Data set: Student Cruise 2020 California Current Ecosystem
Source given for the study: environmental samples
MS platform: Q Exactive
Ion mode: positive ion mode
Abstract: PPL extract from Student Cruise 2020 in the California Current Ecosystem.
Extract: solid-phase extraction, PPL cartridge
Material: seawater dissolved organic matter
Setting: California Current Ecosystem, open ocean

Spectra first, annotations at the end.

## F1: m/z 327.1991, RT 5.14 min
327.201 100 C18H31O3S+ precursor
141.037 61 C7H9OS+ loss of C11H22O2
309.189 36 C18H29O2S+ loss of H2O
97.011 35 C5H5S+
111.027 35 C6H7S+
277.163 27 C17H25OS+ loss of CH6O2
145.101 26
173.063 24 C8H13O2S+ loss of C10H18O
171.047 21 C8H11O2S+ loss of C10H20O
113.042 20 C6H9S+
123.117 20 C9H15+
235.152 20 C15H23S+ loss of C3H8O3
131.086 20 C10H11+ loss of C8H20O3S
241.126 19 C13H21O2S+ loss of C5H10O
249.167 19 C16H25S+ loss of C2H6O3
95.086 18 C7H11+
201.164 18 C15H21+ loss of C3H10O3S
81.071 17 C6H9+
107.086 17 C8H11+
105.070 17 C8H9+
133.101 16
119.086 15 C9H11+
## F2: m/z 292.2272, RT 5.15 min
292.227 100 C18H30NO2+ precursor
112.076 11 C6H10NO+ loss of C12H20O
274.148 6
274.108 3
260.129 3
274.182 2
124.076 2 C7H10NO+ loss of C11H20O
274.217 2 C18H28NO+ loss of H2O
232.135 2
145.086 2
246.110 2
107.086 2 C8H11+ loss of C10H19NO2
214.122 2
218.119 2
93.071 2 C7H9+ loss of C11H21NO2
119.086 2 C9H11+ loss of C9H19NO2
95.050 2 C6H7O+ loss of C12H23NO
246.150 2
135.081 2 C9H11O+ loss of C9H19NO
275.102 1
232.097 1
125.079 1
## F3: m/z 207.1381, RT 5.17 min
85.029 100 C4H5O2+ loss of C9H14
207.138 42 C13H19O2+ precursor
123.117 42 C9H15+ loss of C4H4O2
189.127 22 C13H17O+ loss of H2O
161.096 18 C11H13O+ loss of C2H6O
147.081 16 C10H11O+ loss of C3H8O
119.086 16 C9H11+ loss of C4H8O2
123.081 12 C8H11O+ loss of C5H8O
151.076 12 C9H11O2+ loss of C4H8
189.090 11
149.096 11 C10H13O+ loss of C3H6O
105.070 10 C8H9+ loss of C5H10O2
133.101 10
161.133 9 C12H17+ loss of CH2O2
121.101 9
147.117 8 C11H15+ loss of C2H4O2
81.071 7 C6H9+ loss of C7H10O2
109.065 7 C7H9O+ loss of C6H10O
107.086 7 C8H11+ loss of C5H8O2
91.055 6 C7H7+ loss of C6H12O2
93.070 6 C7H9+ loss of C6H10O2
133.065 5 C9H9O+ loss of C4H10O
## F4: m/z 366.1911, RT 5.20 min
349.167 100 C19H25O6+ loss of NH3
331.155 75 C19H23O5+ loss of H2O + NH3
366.192 61 C19H28NO6+ precursor
349.128 45
285.149 37 C18H21O3+ loss of CH7NO3
313.144 33 C19H21O4+ loss of 2 H2O + NH3
115.040 31 C5H7O3+
303.160 30 C18H23O4+ loss of CH5NO2
348.182 24 C19H26NO5+ loss of H2O
348.144 23
331.118 22
303.124 21 C17H19O5+ loss of C2H9NO
243.138 18
267.139 17 C18H19O2+ loss of CH9NO4
109.065 15 C7H9O+
111.045 15 C6H7O2+
129.055 15 C6H9O3+
330.173 14
99.081 14 C6H11O+
225.128 14 C16H17O+ loss of C3H11NO5
131.086 14 C10H11+
95.050 14 C6H7O+
## F5: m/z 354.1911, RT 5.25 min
337.166 100 C18H25O6+ loss of NH3
319.155 85 C18H23O5+ loss of H2O + NH3
301.144 45 C18H21O4+ loss of 2 H2O + NH3
337.128 41
273.149 37 C17H21O3+ loss of CH7NO3
291.160 30 C17H23O4+ loss of CH5NO2
319.118 27
354.190 26 C18H28NO6+ precursor
291.123 19 C16H19O5+ loss of C2H9NO
255.139 18 C17H19O2+ loss of CH9NO4
259.134 18 C16H19O3+ loss of C2H9NO3
231.138 16 C15H19O2+ loss of C3H9NO4
213.128 15 C15H17O+ loss of C3H11NO5
173.096 14 C12H13O+ loss of C6H15NO5
171.117 14 C13H15+ loss of C5H13NO6
245.153 13
187.112 13 C13H15O+ loss of C5H13NO5
241.123 13 C16H17O2+ loss of C2H11NO4
273.115 13
275.165 13 C17H23O3+ loss of CH5NO3
283.133 12 C18H19O3+ loss of H9NO3
175.112 12 C12H15O+ loss of C6H13NO5
## F6: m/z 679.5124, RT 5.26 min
679.512 100 C36H67N6O6+ precursor
114.092 51 C6H12NO+
209.165 36 C12H21N2O+
661.503 31 C36H65N6O5+ loss of H2O
322.249 25 C18H32N3O2+
228.159 21
96.081 17 C6H10N+
548.421 11
226.192 10 C12H24N3O+
435.335 10 C24H43N4O3+
113.108 9 C6H13N2+
227.177 6 C12H23N2O2+
341.244 6 C18H33N2O4+
339.275 5
566.429 5 C30H56N5O5+ loss of C6H11NO
452.363 4
268.111 3
210.149 3 C12H20NO2+
208.179 3
325.380 2
101.886 2
101.879 2
## F7: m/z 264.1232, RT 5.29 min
204.102 100 C12H14NO2+ loss of C2H4O2
264.123 54 C14H18NO4+ precursor
183.065 15 C9H11O4+ loss of C5H7N
155.070 14 C8H11O3+ loss of C6H7NO
186.091 9 C12H12NO+ loss of C2H6O3
151.039 6 C8H7O3+ loss of C6H11NO
169.050 5 C8H9O4+ loss of C6H9N
160.076 3
232.097 3
180.102 3
109.029 3
95.050 3
122.060 2
215.092 2
123.044 2
101.060 2
85.065 2
246.114 2
219.101 2
176.107 1
246.149 1
206.118 1
## F8: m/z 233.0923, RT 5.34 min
233.092 100 C12H13N2O3+ precursor
147.055 42 C8H7N2O+ loss of C4H6O2
87.045 13 C4H7O2+ loss of C8H6N2O
161.071 6 C9H9N2O+ loss of C3H4O2
201.066 4 C11H9N2O2+ loss of CH4O
188.107 2
145.101 2
215.108 2
173.096 2
216.102 2
187.112 1
215.082 1
131.086 1
159.117 1
173.133 1
105.070 1
75.045 1
119.086 1
174.091 1
159.081 1
107.086 1
117.070 1
## F9: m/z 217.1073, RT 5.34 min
125.060 100 C7H9O2+ loss of C3H8O3
153.055 72 C8H9O3+ loss of C2H8O2
97.065 49 C6H9O+ loss of C4H8O4
111.044 22 C6H7O2+ loss of C4H10O3
157.086 18 C8H13O3+ loss of C2H4O2
143.070 11 C7H11O3+ loss of C3H6O2
185.081 7 C9H13O4+ loss of CH4O
171.066 3
79.055 2
93.070 2
171.117 2
83.050 2
125.096 1
107.086 1
135.045 1
149.096 1
121.102 1
131.086 1
167.107 1
## F10: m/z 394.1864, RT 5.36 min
377.160 100 C20H25O7+ loss of NH3
359.150 76 C20H23O6+ loss of H2O + NH3
394.181 57
313.144 39 C19H21O4+ loss of CH7NO3
331.155 34 C19H23O5+ loss of CH5NO2
341.139 30 C20H21O5+ loss of 2 H2O + NH3
376.174 19
299.129 19 C18H19O4+ loss of C2H9NO3
359.187 18
341.175 15
285.149 14 C18H21O3+ loss of C2H7NO4
362.162 13
295.133 12 C19H19O3+ loss of CH9NO4
109.065 12 C7H9O+
253.124 12 C17H17O2+ loss of C3H11NO5
377.198 12
93.070 11 C7H9+
107.086 11 C8H11+
271.133 11 C17H19O3+ loss of C3H9NO4
95.050 11 C6H7O+
225.128 10 C16H17O+ loss of C4H11NO6
359.113 10
## F11: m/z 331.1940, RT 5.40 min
331.195 100 C17H31O4S+ precursor
81.071 14 C6H9+
93.070 13 C7H9+
173.133 13 C13H17+ loss of C4H14O4S
95.086 11 C7H11+
107.086 10 C8H11+
135.081 9 C9H11O+ loss of C8H20O3S
123.117 8 C9H15+
121.065 8 C8H9O+
95.050 6 C6H7O+
129.074 6 C7H13S+
121.101 6
187.148 5 C14H19+ loss of C3H12O4S
79.055 5 C6H7+
103.039 5 C4H7O3+
163.076 5 C10H11O2+ loss of C7H20O2S
131.086 5 C10H11+
105.070 4 C8H9+
145.101 4
83.086 4 C6H11+
119.086 4 C9H11+
109.065 4 C7H9O+
## F12: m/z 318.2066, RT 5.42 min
318.207 100 C19H28NO3+ precursor
175.136 42 C12H17N+•
174.128 19 C12H16N+ loss of C7H12O3
160.112 8 C11H14N+ loss of C8H14O3
229.144 7
300.161 3
107.086 3 C8H11+
99.045 3 C5H7O2+
162.128 3 C11H16N+ loss of C8H12O3
300.126 2
265.144 2
125.097 2
81.071 2
109.102 2
283.154 2
159.117 2
109.065 2
230.191 1
187.112 1
135.081 1
95.086 1
149.096 1
## F13: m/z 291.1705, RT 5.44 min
291.170 100 C16H23N2O3+ precursor
135.081 92 C9H11O+ loss of C7H12N2O2
124.076 50 C7H10NO+ loss of C9H13NO2
259.144 41 C15H19N2O2+ loss of CH4O
274.144 32 C16H20NO3+ loss of NH3
244.121 16 C14H16N2O2+•
151.076 13 C9H11O2+ loss of C7H12N2O
136.088 13 C9H12O+•
242.118 11 C15H16NO2+ loss of CH7NO
138.092 8 C8H12NO+ loss of C8H11NO2
214.123 7 C14H16NO+ loss of C2H7NO2
246.149 7 C15H20NO2+ loss of CH3NO
105.070 7 C8H9+ loss of C8H14N2O3
171.117 6 C13H15+ loss of C3H8N2O3
273.151 6
217.121 5
145.101 5
273.118 4
147.055 4 C8H7N2O+ loss of C8H16O2
119.086 4 C9H11+ loss of C7H12N2O3
93.071 4 C7H9+ loss of C9H14N2O3
79.055 4 C6H7+
## F14: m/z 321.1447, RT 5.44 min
321.145 100 C16H21N2O5+ precursor
293.150 40 C15H21N2O4+ loss of CO
275.139 27 C15H19N2O3+ loss of CH2O2
251.139 18 C13H19N2O3+ loss of C3H2O2
243.113 17 C14H15N2O2+ loss of C2H6O3
261.125 11 C14H17N2O3+ loss of C2H4O2
303.161 10
289.119 9 C15H17N2O4+ loss of CH4O
285.149 6
196.097 6 C10H14NO3+ loss of C6H7NO2
289.066 6
247.110 5
289.154 5
303.128 5
145.101 5
257.154 5
243.138 5
246.112 4
272.092 4 C15H14NO4+ loss of CH7NO
159.117 4 C12H15+ loss of C4H6N2O5
133.101 4
107.086 4 C8H11+
## F15: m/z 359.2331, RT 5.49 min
359.233 100 C21H31N2O3+ precursor
205.134 82 C12H17N2O+ loss of C9H14O2
149.096 30 C10H13O+
161.096 25 C11H13O+ loss of C10H18N2O2
133.101 24
164.107 23 C10H14NO+ loss of C11H17NO2
122.097 22 C8H12N+
135.081 22 C9H11O+
107.086 22 C8H11+
176.107 18 C11H14NO+ loss of C10H17NO2
196.133 13 C11H18NO2+ loss of C10H13NO
85.040 12 C3H5N2O+
146.096 11 C10H12N+
160.112 11 C11H14N+ loss of C10H17NO3
178.123 11 C11H16NO+ loss of C10H15NO2
105.070 10 C8H9+
93.070 9 C7H9+
188.107 8 C12H14NO+ loss of C9H17NO2
121.101 7
91.055 6 C7H7+
97.040 6 C4H5N2O+
125.071 6 C6H9N2O+
## F16: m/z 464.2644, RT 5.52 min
464.265 100 C25H38NO7+ precursor
234.149 76 C14H20NO2+
358.186 62 C17H28NO7+ loss of C8H10
91.055 12 C7H7+
101.060 12 C5H9O2+
100.076 12 C5H10NO+
117.070 11 C9H9+
180.102 10 C10H14NO2+
119.086 9 C9H11+
93.070 7 C7H9+
134.097 6 C9H12N+
105.070 4 C8H9+
121.065 4 C8H9O+
80.050 4 C5H6N+
135.081 4 C9H11O+
447.155 4
81.070 4 C6H9+
107.086 4 C8H11+
178.123 4 C11H16NO+
196.134 3 C11H18NO2+
220.133 3
83.050 3 C5H7O+
## F17: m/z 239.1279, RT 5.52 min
239.128 100 C13H19O4+ precursor
139.076 20 C8H11O2+ loss of C5H8O2
179.107 13 C11H15O2+ loss of C2H4O2
137.096 7 C9H13O+ loss of C4H6O3
221.117 6 C13H17O3+ loss of H2O
193.123 5 C12H17O2+ loss of CH2O2
161.096 5 C11H13O+ loss of C2H6O3
138.068 4 C8H10O2+•
133.101 4
83.050 4 C5H7O+ loss of C8H12O3
175.112 3 C12H15O+ loss of CH2O2 + H2O
119.086 3 C9H11+ loss of C4H8O4
203.107 3 C13H15O2+ loss of 2 H2O
93.070 3 C7H9+ loss of C6H10O4
109.065 3 C7H9O+ loss of C6H10O3
107.086 2 C8H11+ loss of C5H8O4
151.112 2 C10H15O+ loss of C3H4O3
109.102 2 C8H13+ loss of C5H6O4
95.086 2 C7H11+ loss of C6H8O4
123.081 2 C8H11O+ loss of C5H8O3
85.029 2 C4H5O2+ loss of C9H14O2
105.070 2 C8H9+ loss of C5H10O4
## F18: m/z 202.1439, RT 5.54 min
170.117 100 C9H16NO2+ loss of CH4O
125.096 56 C8H13O+ loss of C2H7NO2
97.102 42 C7H13+ loss of C3H7NO3
107.086 38 C8H11+ loss of C2H9NO3
135.080 28 C9H11O+ loss of CH9NO2
153.091 22 C9H13O2+ loss of CH7NO
142.123 16 C8H16NO+ loss of C2H4O2
152.107 15 C9H14NO+ loss of CH6O2
83.086 13 C6H11+ loss of C4H9NO3
124.112 13 C8H14N+ loss of C2H6O3
79.055 10 C6H7+ loss of C4H13NO3
93.070 6 C7H9+ loss of C3H11NO3
81.070 4
171.101 4
157.122 3
109.101 2
111.081 2
100.112 2
185.117 2
188.128 2
86.061 2
117.070 1
## F19: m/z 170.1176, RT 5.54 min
97.102 100 C7H13+ loss of C2H3NO2
107.086 92 C8H11+ loss of CH5NO2
125.096 92 C8H13O+ loss of CH3NO
170.118 60 C9H16NO2+ precursor
83.086 58 C6H11+ loss of C3H5NO2
124.112 48 C8H14N+ loss of CH2O2
79.055 45 C6H7+ loss of C3H9NO2
135.081 40 C9H11O+ loss of H2O + NH3
142.123 29 C8H16NO+ loss of CO
93.070 19 C7H9+ loss of C2H7NO2
153.091 18 C9H13O2+ loss of NH3
152.107 15 C9H14NO+ loss of H2O
81.071 14 C6H9+ loss of C3H7NO2
100.113 14 C6H14N+ loss of C3H2O2
86.061 13 C4H8NO+ loss of C5H8O
109.102 10 C8H13+ loss of CH3NO2
100.076 6 C5H10NO+ loss of C4H6O
111.081 5 C7H11O+ loss of C2H5NO
117.070 5 C9H9+ loss of 2 H2O + NH3
91.055 5 C7H7+ loss of C2H9NO2
83.050 4
82.066 4
## F20: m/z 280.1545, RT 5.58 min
188.107 100 C12H14NO+ loss of C3H8O3
262.144 61 C15H20NO3+ loss of H2O
202.123 22 C13H16NO+ loss of C2H6O3
280.155 12 C15H22NO4+ precursor
84.081 9 C5H10N+ loss of C10H12O4
185.096 7 C13H13O+ loss of C2H9NO3
248.128 7 C14H18NO3+ loss of CH4O
157.101 7 C12H13+ loss of C3H9NO4
160.112 6 C11H14N+ loss of C4H8O4
206.118 6 C12H16NO2+ loss of C3H6O2
145.101 5
230.118 5 C14H16NO2+ loss of CH6O2
159.117 5 C12H15+ loss of C3H7NO4
217.122 4
160.076 3
263.128 3
220.133 3
146.060 2
93.070 2
245.117 2
234.150 2
143.086 2
## F21: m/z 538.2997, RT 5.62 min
89.060 100 C4H9O2+
107.026 86 C4H8ClO+
133.086 70
151.052 65 C6H12ClO2+
195.079 35 C8H16ClO3+
177.112 18 C8H17O4+
521.275 10 C22H46ClO11+ loss of NH3
87.045 8 C4H7O2+
239.106 6 C10H20ClO4+
117.091 5 C6H13O2+
221.138 4
95.050 4
131.071 4
503.194 3
97.065 3
520.235 3
110.097 3
137.060 3
105.070 3
96.081 2
175.097 2
93.070 2
## F22: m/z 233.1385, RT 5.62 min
111.044 100 C6H7O2+ loss of C5H14O3
161.081 90 C7H13O4+ loss of C4H8O
115.076 88 C6H11O2+ loss of C5H10O3
143.070 85 C7H11O3+ loss of C4H10O2
129.055 57 C6H9O3+ loss of C5H12O2
83.050 20 C5H7O+ loss of C6H14O4
97.065 14 C6H9O+ loss of C5H12O4
151.075 10 C9H11O2+ loss of C2H10O3
101.060 10 C5H9O2+ loss of C6H12O3
123.081 4 C8H11O+ loss of C3H10O4
147.065 4
218.007 3
215.070 3
105.070 2
215.106 2
188.107 2
147.055 2
145.101 2
173.096 2
183.102 2
201.004 2
187.111 1
## F23: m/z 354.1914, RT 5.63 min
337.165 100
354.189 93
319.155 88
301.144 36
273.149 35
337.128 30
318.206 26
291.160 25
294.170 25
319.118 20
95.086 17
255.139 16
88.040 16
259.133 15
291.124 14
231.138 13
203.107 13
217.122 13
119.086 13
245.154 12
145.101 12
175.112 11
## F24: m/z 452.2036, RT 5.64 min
93.055 100 C3H9O3+
132.045 71 C8H6NO+
75.045 48 C3H7O2+
343.129 24
269.092 24
150.055 20 C8H8NO2+
417.159 15
361.139 13
225.103 10 C14H13N2O+
435.163 6
106.066 6 C7H8N+
325.116 5
305.113 5
287.102 4
145.023 4
434.174 3
224.091 2
399.185 2
452.205 2 C21H30N3O8+ precursor
219.060 2
216.123 2
371.189 2
## F25: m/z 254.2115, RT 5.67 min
101.060 100 C5H9O2+ loss of C10H19N
254.212 85 C15H28NO2+ precursor
118.087 79 C5H12NO2+ loss of C10H16
186.149 45 C10H20NO2+ loss of C5H8
184.133 12 C10H18NO2+ loss of C5H10
130.086 10 C6H12NO2+ loss of C9H16
222.113 10
236.164 4
116.071 4 C5H10NO2+ loss of C10H18
109.102 4 C8H13+ loss of C7H15NO2
237.112 4
98.061 4
86.061 3
194.117 3
219.102 2
182.154 2
84.045 2
152.107 2
180.101 2
236.128 2
191.107 1
121.101 1

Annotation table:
F1 (327.1991): The ion is C18H31O3S+. (p = 0.95)
F2 (292.2272): The ion is C18H30NO2+.
Structure candidates, most likely first: Nandrolone, CC12CCC3C4CCC(=O)C=C4CCC3C1CCC2O as [M+NH4]+, p=19%; CN1C(=O)CCC2C3CCC4(C)C(O)CCC4C3CCC21 as [M+H]+, p=7%; CN1C(=O)CCC2C3CCC4(C)CC(O)CC4C3CCC21 as [M+H]+, p=6%; other, p=68%
F3 (207.1381): The ion is C13H19O2+. (p = 0.99)
F4 (366.1911): The ion is C19H28NO6+. (p = 1.00)
F5 (354.1911): The ion is C18H28NO6+. (p = 1.00)
F6 (679.5124): The ion is C36H67N6O6+.
F7 (264.1232): The ion is C14H18NO4+. (p = 1.00)
F8 (233.0923): Likely formula C12H12N2O3 ([M+H]+, ion C12H13N2O3+). (p = 0.96).
Structure candidates for C12H12N2O3 [M+H]+, most likely first: methyl 3-(4-oxoquinazolin-3-yl)propanoate, COC(=O)CCn1cnc2ccccc2c1=O, p=23%; other, p=77%
F9 (217.1073): Likely formula C10H16O5 ([M+H]+, ion C10H17O5+). (p = 0.99).
Structure candidates for C10H16O5 [M+H]+, most likely first: dimethyl 4-oxooctanedioate, COC(=O)CCCC(=O)CCC(=O)OC, p=6%; dimethyl 3-acetylhexanedioate, COC(=O)CCC(CC(=O)OC)C(C)=O, p=4%; other, p=90%
F10 (394.1864): The ion is C20H28NO7+. (p = 1.00)
F11 (331.1940): Formula C17H30O4S ([M+H]+), rings plus double bonds: 3. No structure assigned.
F12 (318.2066): The ion is C19H28NO3+. (p = 0.96)
F13 (291.1705): Tentative composition C16H23N2O3+.
F14 (321.1447): The ion is C16H21N2O5+. (p = 0.91)
F15 (359.2331): The ion is C21H31N2O3+.
F16 (464.2644): The ion is C25H38NO7+. (p = 0.93)
F17 (239.1279): Likely formula C13H18O4 ([M+H]+, ion C13H19O4+). (p = 0.93)
F18 (202.1439): Likely formula C10H19NO3 ([M+H]+, ion C10H20NO3+).
Structure candidates for C10H19NO3 [M+H]+, most likely first: methyl 9-amino-9-oxononanoate, COC(=O)CCCCCCCC(N)=O, p=42%; 10-amino-10-oxodecanoic acid, NC(=O)CCCCCCCCC(=O)O, p=3%; 8-amino-3,6-dimethyl-8-oxooctanoic acid, CC(CCC(C)CC(=O)O)CC(N)=O, p=3%; other, p=52%
F19 (170.1176): The ion is C9H16NO2+. Possibly formed in the source.
F20 (280.1545): The ion is C15H22NO4+.
F21 (538.2997): Likely formula C22H45ClO11 ([M+NH4]+, ion C22H49ClNO11+). (p = 0.95).
Structure candidates for C22H45ClO11 [M+NH4]+, most likely first: OCCOCCOCCOCCOCCOCCOCCOCCOCCOCCOCCCl, p=46%; other, p=54%
F22 (233.1385): Likely formula C11H20O5 ([M+H]+, ion C11H21O5+).
Structure candidates for C11H20O5 [M+H]+, most likely first: 6-O-(4-hydroxybutyl) 1-O-methyl hexanedioate, COC(=O)CCCCC(=O)OCCCCO, p=26%; 7-(4-hydroxybutoxy)-7-oxoheptanoic acid, O=C(O)CCCCCC(=O)OCCCCO, p=16%; neopentyl glycol adipate, CC(C)(CO)COC(=O)CCCCC(=O)O, p=3%; other, p=55%
F23 (354.1914): Unassigned.
F24 (452.2036): Likely formula C21H26N2O8 ([M+NH4]+, ion C21H30N3O8+). (p = 0.92).
Structure candidates for C21H26N2O8 [M+NH4]+, most likely first: O=C(Nc1ccc(Cc2ccc(NC(=O)OCC(O)CO)cc2)cc1)OCC(O)CO (in silico), p=21%; O=C(Nc1ccc(Cc2ccc(NC(=O)OC(CO)CO)cc2)cc1)OC(CO)CO, p=6%; other, p=73%
F25 (254.2115): The ion is C15H28NO2+.
